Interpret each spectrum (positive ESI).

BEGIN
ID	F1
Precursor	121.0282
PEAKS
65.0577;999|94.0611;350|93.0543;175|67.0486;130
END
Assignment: No annotation.

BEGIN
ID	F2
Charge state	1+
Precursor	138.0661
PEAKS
42.0344;999 C2H4N+ (loss of C4H4N2O)|83.0606;274 C4H7N2+ (loss of C2HNO)|123.0429;235 C5H5N3O+•|69.0450;212 C3H5N2+ (loss of C3H3NO)|
56.0497;133 C3H6N+ (loss of C3H2N2O)|110.0712;92 C5H8N3+ (loss of CO)|68.0370;89|138.0657;64 C6H8N3O+ (precursor)|
81.0449;56 C4H5N2+ (loss of C2H3NO)
END
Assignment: Likely formula C6H7N3O ([M+H]+, ion C6H8N3O+). (p = 0.97).

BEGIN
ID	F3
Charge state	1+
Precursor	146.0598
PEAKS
128.0494;999 C9H6N+ (loss of H2O)|91.0549;335 C7H7+ (loss of C2HNO)|117.0564;149 C8H7N+•|57.9355;132|
101.0385;129 C8H5+ (loss of CH3NO)|118.0658;121 C8H8N+ (loss of CO)|60.9373;65|146.0608;61 C9H8NO+ (precursor)|
77.0378;49 C6H5+ (loss of C3H3NO)
END
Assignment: Composition C9H8NO+; not identified further. Likely class: Isoquinolines and derivatives. (p = 1.00).

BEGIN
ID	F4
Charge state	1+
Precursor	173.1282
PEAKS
86.0963;999 C5H12N+ (loss of C3H5NO2)|60.0450;789 C2H6NO+|44.0504;566 C2H6N+|128.1064;196 C7H14NO+ (loss of CH3NO)|
55.9345;189|43.0542;184 C3H7+|85.9438;117|70.0295;114 C3H4NO+|
112.1101;106|96.9599;102
END
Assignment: Likely formula C8H16N2O2 ([M+H]+, ion C8H17N2O2+). Likely class: Carboxylic acids and derivatives. (p = 0.91).

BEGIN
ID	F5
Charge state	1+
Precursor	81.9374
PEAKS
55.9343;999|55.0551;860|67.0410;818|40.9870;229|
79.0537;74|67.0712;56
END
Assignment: Unassigned.

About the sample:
Species: Homo sapiens
Mass spectrometer: 6545 Q-TOF LC/MS
Dose: 05 uL injection
Data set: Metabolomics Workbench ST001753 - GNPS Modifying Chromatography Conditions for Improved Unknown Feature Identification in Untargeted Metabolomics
